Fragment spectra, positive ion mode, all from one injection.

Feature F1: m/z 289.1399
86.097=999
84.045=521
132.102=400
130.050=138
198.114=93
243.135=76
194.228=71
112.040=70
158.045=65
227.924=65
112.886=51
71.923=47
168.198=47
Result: C12H21N2O6+; most likely C12H20N2O6 as [M+H]+. No structure assigned. Elutes at 262 s.
Assigned peaks: m/z 84.045 C4H6NO+ | m/z 86.097 C5H12N+ | m/z 112.040 C5H6NO2+ | m/z 130.050 C5H8NO3+ | m/z 132.102 C6H14NO2+ | m/z 158.045 C6H8NO4+ | m/z 198.114 C10H16NO3+ (loss of C2H5NO3) | m/z 243.135 C11H19N2O4+ (loss of CH2O2)

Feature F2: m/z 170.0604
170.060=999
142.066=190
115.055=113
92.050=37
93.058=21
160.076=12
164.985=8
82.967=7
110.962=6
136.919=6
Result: Ion formula C11H8NO+; adduct and structure open. Elutes at 251 s.
Assigned peaks: m/z 115.055 C9H7+ (loss of C2HNO) | m/z 142.066 C10H8N+ (loss of CO) | m/z 170.060 C11H8NO+ precursor

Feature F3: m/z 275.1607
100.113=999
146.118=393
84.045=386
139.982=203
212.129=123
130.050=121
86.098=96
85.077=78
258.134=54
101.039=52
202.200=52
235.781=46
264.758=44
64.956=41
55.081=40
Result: C12H23N2O5+; most likely C12H22N2O5 as [M+H]+. No structure assigned. Likely class: Carboxylic acids and derivatives. Elutes at 244 s.
Ranked candidates for C12H22N2O5 [M+H]+: CCCCCC(NC(=O)CCC(N)C(=O)O)C(=O)O (in silico) (0.11) | not listed (0.89)
Assigned peaks: m/z 84.045 C4H6NO+ | m/z 85.077 C4H9N2+ | m/z 86.098 C5H12N+ | m/z 100.113 C6H14N+ | m/z 101.039 C8H5+ | m/z 130.050 C5H8NO3+ | m/z 146.118 C7H16NO2+ | m/z 212.129 C11H18NO3+ (loss of CH5NO2) | m/z 258.134 C12H20NO5+ (loss of NH3)

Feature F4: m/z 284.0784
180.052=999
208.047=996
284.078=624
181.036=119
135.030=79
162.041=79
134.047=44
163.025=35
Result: C13H10N5O3+; most likely C13H9N5O3 as [M+H]+. No structure assigned. Likely class: Pteridines and derivatives. Elutes at 280 s.
Ranked candidates for C13H9N5O3 [M+H]+: Nc1nc(=O)c2nc(C(=O)c3ccc(O)cc3)cnc2[nH]1 (in silico) (0.15) | Nc1nc2nc(C(=O)c3ccc(O)cc3)cnc2c(=O)[nH]1 (in silico) (0.07) | not listed (0.78)
Assigned peaks: m/z 134.047 C5H4N5+ | m/z 135.030 C5H3N4O+ | m/z 162.041 C6H4N5O+ | m/z 180.052 C6H6N5O2+ | m/z 181.036 C6H5N4O3+ | m/z 208.047 C7H6N5O3+ (loss of C6H4) | m/z 284.078 C13H10N5O3+ precursor

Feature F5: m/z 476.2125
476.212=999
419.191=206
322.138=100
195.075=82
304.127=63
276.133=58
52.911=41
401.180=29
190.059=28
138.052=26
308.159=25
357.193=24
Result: C20H31N5NaO7+; most likely C20H31N5O7 as [M+Na]+. No structure assigned. Elutes at 257 s.
Assigned peaks: m/z 190.059 C7H9N3NaO2+ | m/z 195.075 C7H12N2NaO3+ | m/z 276.133 C12H19N3NaO3+ | m/z 304.127 C10H18N5O6+ | m/z 308.159 C13H23N3NaO4+ | m/z 401.180 C18H26N4NaO5+ (loss of C2H5NO2) | m/z 419.191 C18H28N4NaO6+ (loss of C2H3NO) | m/z 476.212 C20H31N5NaO7+ precursor

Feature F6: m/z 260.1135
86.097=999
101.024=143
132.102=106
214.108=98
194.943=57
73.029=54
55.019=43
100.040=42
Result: C11H18NO6+; most likely C11H17NO6 as [M+H]+. No structure assigned. Elutes at 280 s.
Assigned peaks: m/z 55.019 C3H3O+ | m/z 73.029 C3H5O2+ | m/z 86.097 C5H12N+ | m/z 100.040 C4H6NO2+ | m/z 101.024 C4H5O3+ | m/z 132.102 C6H14NO2+ | m/z 214.108 C10H16NO4+ (loss of CH2O2)

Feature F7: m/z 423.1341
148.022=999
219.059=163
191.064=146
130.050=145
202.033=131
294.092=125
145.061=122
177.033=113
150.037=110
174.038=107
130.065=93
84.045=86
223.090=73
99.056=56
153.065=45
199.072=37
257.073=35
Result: C18H23N4O6S+; most likely C18H22N4O6S as [M+H]+. No structure assigned. Likely class: Carboxylic acids and derivatives. Elutes at 296 s.
Ranked candidates for C18H22N4O6S [M+H]+: NC(CCC(=O)NC(CSc1c[nH]c2ccccc12)C(=O)NCC(=O)O)C(=O)O (in silico) (0.17) | NC(CCC(=O)NC(CSc1cc2ccccc2[nH]1)C(=O)NCC(=O)O)C(=O)O (in silico) (0.03) | not listed (0.80)
Assigned peaks: m/z 84.045 C4H6NO+ | m/z 99.056 C4H7N2O+ | m/z 130.050 C5H8NO3+ | m/z 130.065 C9H8N+ | m/z 145.061 C5H9N2O3+ | m/z 148.022 C8H6NS+ | m/z 150.037 C8H8NS+ | m/z 174.038 C10H8NS+ | m/z 191.064 C10H11N2S+ | m/z 202.033 C11H8NOS+ | m/z 219.059 C11H11N2OS+ | m/z 223.090 C11H15N2OS+ | m/z 294.092 C13H16N3O3S+

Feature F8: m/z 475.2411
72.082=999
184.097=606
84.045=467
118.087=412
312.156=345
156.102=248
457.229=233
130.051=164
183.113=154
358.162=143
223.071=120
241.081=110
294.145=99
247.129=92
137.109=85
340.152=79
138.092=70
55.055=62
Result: C20H35N4O9+; most likely C20H34N4O9 as [M+H]+. No structure assigned. Elutes at 234 s.
Ranked candidates for C20H34N4O9 [M+H]+: CC(C)C(NC(=O)CCC(N)C(=O)NC(CCC(=O)NC(C(=O)O)C(C)C)C(=O)O)C(=O)O (in silico) (0.15) | not listed (0.85)
Assigned peaks: m/z 55.055 C4H7+ | m/z 72.082 C4H10N+ | m/z 84.045 C4H6NO+ | m/z 118.087 C5H12NO2+ | m/z 130.051 C5H8NO3+ | m/z 137.109 C8H13N2+ | m/z 138.092 C8H12NO+ | m/z 156.102 C8H14NO2+ | m/z 183.113 C9H15N2O2+ | m/z 184.097 C9H14NO3+ | m/z 223.071 C10H11N2O4+ | m/z 312.156 C14H22N3O5+ | m/z 340.152 C15H22N3O6+ | m/z 358.162 C15H24N3O7+

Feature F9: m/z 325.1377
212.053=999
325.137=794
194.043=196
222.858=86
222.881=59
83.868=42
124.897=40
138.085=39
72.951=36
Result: C13H22N2NaO6+; most likely C13H22N2O6 as [M+Na]+. No structure assigned. Likely class: Carboxylic acids and derivatives. Another ion of the same compound would help confirm this. Elutes at 268 s.
Assigned peaks: m/z 194.043 C7H9NNaO4+ | m/z 212.053 C7H11NNaO5+ | m/z 325.137 C13H22N2NaO6+ precursor

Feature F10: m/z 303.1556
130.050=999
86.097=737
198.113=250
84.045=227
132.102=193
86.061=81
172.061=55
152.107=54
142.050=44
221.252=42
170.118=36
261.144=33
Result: C13H23N2O6+; most likely C13H22N2O6 as [M+H]+. No structure assigned. Likely class: Carboxylic acids and derivatives. Elutes at 266 s.
Ranked candidates for C13H22N2O6 [M+H]+: CC(=O)NC(CCC(=O)NC(CC(C)C)C(=O)O)C(=O)O (in silico) (0.19) | not listed (0.81)
Assigned peaks: m/z 84.045 C4H6NO+ | m/z 86.061 C4H8NO+ | m/z 86.097 C5H12N+ | m/z 130.050 C5H8NO3+ | m/z 132.102 C6H14NO2+ | m/z 142.050 C6H8NO3+ | m/z 152.107 C9H14NO+ | m/z 172.061 C7H10NO4+ | m/z 198.113 C10H16NO3+

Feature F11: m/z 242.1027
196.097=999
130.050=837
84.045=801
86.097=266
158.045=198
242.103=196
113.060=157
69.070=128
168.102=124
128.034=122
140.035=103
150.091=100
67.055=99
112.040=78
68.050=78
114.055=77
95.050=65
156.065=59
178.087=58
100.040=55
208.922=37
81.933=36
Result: Ion formula C11H16NO5+; adduct and structure open. Elutes at 272 s.
Assigned peaks: m/z 67.055 C5H7+ | m/z 68.050 C4H6N+ | m/z 69.070 C5H9+ | m/z 84.045 C4H6NO+ | m/z 86.097 C5H12N+ | m/z 95.050 C6H7O+ | m/z 100.040 C4H6NO2+ | m/z 112.040 C5H6NO2+ | m/z 113.060 C6H9O2+ | m/z 114.055 C5H8NO2+ | m/z 128.034 C5H6NO3+ | m/z 130.050 C5H8NO3+ | m/z 140.035 C6H6NO3+ | m/z 158.045 C6H8NO4+ (loss of C5H8O) | m/z 168.102 C9H14NO2+ (loss of C2H2O3) | m/z 178.087 C10H12NO2+ (loss of CH2O2 + H2O) | m/z 196.097 C10H14NO3+ (loss of CH2O2) | m/z 242.103 C11H16NO5+ precursor

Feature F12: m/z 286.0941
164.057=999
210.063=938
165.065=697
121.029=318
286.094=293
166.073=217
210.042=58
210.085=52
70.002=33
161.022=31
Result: Ion C13H12N5O3+; neutral C13H11N5O3, RDBE 11; structure open. Elutes at 275 s.
Assigned peaks: m/z 121.029 C7H5O2+ | m/z 164.057 C6H6N5O+ | m/z 165.065 C6H7N5O+• | m/z 166.073 C6H8N5O+ | m/z 210.063 C7H8N5O3+ (loss of C6H4) | m/z 286.094 C13H12N5O3+ precursor

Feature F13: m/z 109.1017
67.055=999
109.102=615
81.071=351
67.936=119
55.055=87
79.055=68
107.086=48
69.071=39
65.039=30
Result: Ion formula C8H13+; adduct and structure open. Elutes at 293 s.
Assigned peaks: m/z 55.055 C4H7+ (loss of C4H6) | m/z 67.055 C5H7+ (loss of C3H6) | m/z 79.055 C6H7+ (loss of C2H6) | m/z 81.071 C6H9+ (loss of C2H4) | m/z 109.102 C8H13+ precursor

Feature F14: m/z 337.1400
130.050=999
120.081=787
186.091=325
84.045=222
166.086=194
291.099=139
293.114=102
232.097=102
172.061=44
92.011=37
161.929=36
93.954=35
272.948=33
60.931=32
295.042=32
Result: C16H21N2O6+; most likely C16H20N2O6 as [M+H]+. No structure assigned. Likely class: Carboxylic acids and derivatives. Elutes at 305 s.
Ranked candidates for C16H20N2O6 [M+H]+: CC(=O)NC(CCC(=O)NC(Cc1ccccc1)C(=O)O)C(=O)O (in silico) (0.19) | not listed (0.81)
Assigned peaks: m/z 84.045 C4H6NO+ | m/z 120.081 C8H10N+ | m/z 130.050 C5H8NO3+ | m/z 166.086 C9H12NO2+ | m/z 172.061 C7H10NO4+ | m/z 186.091 C12H12NO+ | m/z 232.097 C13H14NO3+ | m/z 291.099 C14H15N2O5+ (loss of C2H6O) | m/z 293.114 C14H17N2O5+ (loss of C2H4O)

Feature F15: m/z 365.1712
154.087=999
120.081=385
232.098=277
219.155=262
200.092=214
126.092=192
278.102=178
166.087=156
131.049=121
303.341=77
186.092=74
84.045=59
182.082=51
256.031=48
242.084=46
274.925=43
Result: C18H25N2O6+; most likely C18H24N2O6 as [M+H]+. No structure assigned. Likely class: Carboxylic acids and derivatives. Elutes at 253 s.
Ranked candidates for C18H24N2O6 [M+H]+: CC(C)C(=O)NC(CCC(=O)NC(Cc1ccccc1)C(=O)O)C(=O)O (in silico) (0.16) | CCCC(=O)NC(CCC(=O)NC(Cc1ccccc1)C(=O)O)C(=O)O (in silico) (0.06) | not listed (0.78)
Assigned peaks: m/z 84.045 C4H6NO+ | m/z 120.081 C8H10N+ | m/z 126.092 C7H12NO+ | m/z 131.049 C9H7O+ | m/z 154.087 C8H12NO2+ | m/z 166.087 C9H12NO2+ | m/z 182.082 C9H12NO3+ | m/z 186.092 C12H12NO+ | m/z 200.092 C9H14NO4+ | m/z 232.098 C13H14NO3+ | m/z 278.102 C14H16NO5+ (loss of C4H9NO)

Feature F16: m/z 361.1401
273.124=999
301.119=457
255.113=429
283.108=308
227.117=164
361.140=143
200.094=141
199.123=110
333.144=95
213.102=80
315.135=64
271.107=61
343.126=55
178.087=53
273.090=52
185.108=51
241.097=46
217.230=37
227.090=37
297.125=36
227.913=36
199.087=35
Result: C18H21N2O6+; most likely C18H20N2O6 as [M+H]+. No structure assigned. Elutes at 318 s.
Ranked candidates for C18H20N2O6 [M+H]+: CC1=C(CCC(=O)O)C(=Cc2[nH]c(C=O)c(C)c2CCC(=O)O)NC1=O (in silico) (0.09) | Cc1c(-c2[nH]c(C=O)c(CCC(=O)O)c2C)[nH]c(C=O)c1CCC(=O)O (in silico) (0.03) | Cc1c(C=O)[nH]c(-c2[nH]c(C=O)c(C)c2CCC(=O)O)c1CCC(=O)O (in silico) (0.03) | not listed (0.85)
Assigned peaks: m/z 178.087 C10H12NO2+ | m/z 185.108 C12H13N2+ | m/z 199.123 C13H15N2+ | m/z 200.094 C12H12N2O+• | m/z 241.097 C14H13N2O2+ | m/z 255.113 C15H15N2O2+ | m/z 273.124 C15H17N2O3+ (loss of C3H4O3) | m/z 283.108 C16H15N2O3+ (loss of C2H6O3) | m/z 301.119 C16H17N2O4+ (loss of C2H4O2) | m/z 315.135 C17H19N2O4+ (loss of CH2O2) | m/z 361.140 C18H21N2O6+ precursor

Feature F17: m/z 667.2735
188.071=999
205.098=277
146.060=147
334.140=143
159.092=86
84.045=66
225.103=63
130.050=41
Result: Ion formula C32H39N6O10+; adduct and structure open. Likely class: Carboxylic acids and derivatives. Elutes at 248 s.
Ranked candidates for C16H19N3O5 [2M+H]+: Golotimod, NC(CCC(=O)NC(Cc1c[nH]c2ccccc12)C(=O)O)C(=O)O (0.30) | not listed (0.70)
Assigned peaks: m/z 84.045 C4H6NO+ | m/z 130.050 C5H8NO3+ | m/z 146.060 C9H8NO+ | m/z 159.092 C10H11N2+ | m/z 188.071 C11H10NO2+ | m/z 205.098 C11H13N2O2+ | m/z 225.103 C14H13N2O+ | m/z 334.140 C16H20N3O5+

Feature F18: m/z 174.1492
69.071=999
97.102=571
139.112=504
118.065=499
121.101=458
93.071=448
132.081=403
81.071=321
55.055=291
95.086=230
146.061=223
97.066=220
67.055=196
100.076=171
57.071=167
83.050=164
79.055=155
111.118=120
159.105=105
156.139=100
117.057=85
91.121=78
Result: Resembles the [M+H]+ spectrum of Allyl hexanoate (C=CCOC(=O)CCCCC, m/z 157.1223); the precursor differs by +H3N. Ion formula C9H20NO2+. The scaffold is a hypothesis. Elutes at 286 s.
Assigned peaks: m/z 55.055 C4H7+ | m/z 57.071 C4H9+ | m/z 67.055 C5H7+ | m/z 69.071 C5H9+ | m/z 79.055 C6H7+ (loss of C3H13NO2) | m/z 81.071 C6H9+ (loss of C3H11NO2) | m/z 83.050 C5H7O+ (loss of C4H13NO) | m/z 93.071 C7H9+ (loss of C2H11NO2) | m/z 95.086 C7H11+ (loss of C2H9NO2) | m/z 97.066 C6H9O+ (loss of C3H11NO) | m/z 97.102 C7H13+ (loss of C2H7NO2) | m/z 100.076 C5H10NO+ (loss of C4H10O) | m/z 111.118 C8H15+ (loss of CH5NO2) | m/z 121.101 C9H13+ (loss of 2 H2O + NH3) | m/z 139.112 C9H15O+ (loss of H2O + NH3) | m/z 156.139 C9H18NO+ (loss of H2O)

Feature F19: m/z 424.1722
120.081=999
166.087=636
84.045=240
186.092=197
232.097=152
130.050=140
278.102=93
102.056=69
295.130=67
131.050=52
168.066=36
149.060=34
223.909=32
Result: C19H26N3O8+; most likely C19H25N3O8 as [M+H]+. No structure assigned. Likely class: Carboxylic acids and derivatives. Elutes at 233 s.
Ranked candidates for C19H25N3O8 [M+H]+: NC(CCC(=O)NC(CCC(=O)NC(Cc1ccccc1)C(=O)O)C(=O)O)C(=O)O (in silico) (0.17) | NC(CCC(=O)NC(CCC(=O)O)C(=O)NC(Cc1ccccc1)C(=O)O)C(=O)O (in silico) (0.03) | not listed (0.80)
Assigned peaks: m/z 84.045 C4H6NO+ | m/z 102.056 C4H8NO2+ | m/z 120.081 C8H10N+ | m/z 130.050 C5H8NO3+ | m/z 131.050 C9H7O+ | m/z 166.087 C9H12NO2+ | m/z 186.092 C12H12NO+ | m/z 232.097 C13H14NO3+ | m/z 295.130 C14H19N2O5+

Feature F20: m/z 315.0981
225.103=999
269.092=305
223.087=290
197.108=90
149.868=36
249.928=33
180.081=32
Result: C16H15N2O5+; most likely C16H14N2O5 as [M+H]+. No structure assigned. Elutes at 302 s.
Ranked candidates for C16H14N2O5 [M+H]+: O=C(O)C1Cc2c([nH]c3ccccc23)C2(C(=O)O)CCC(=O)N12 (0.15) | O=C(O)c1cccc(C(=O)NC(Cc2ccccc2)C(=O)O)n1 (0.04) | O=C(NC(Cc1ccccc1)C(=O)O)c1ccc(C(=O)O)nc1 (in silico) (0.03) | not listed (0.78)
Assigned peaks: m/z 197.108 C13H13N2+ | m/z 223.087 C14H11N2O+ (loss of C2H4O4) | m/z 225.103 C14H13N2O+ (loss of C2H2O4)

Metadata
Species: Synechococcus elongatus
Mass spectrometer: Q Exactive HF
Extract: 20% methanol
Treatment: CutA protein flow injection
Genotype: wild type
Data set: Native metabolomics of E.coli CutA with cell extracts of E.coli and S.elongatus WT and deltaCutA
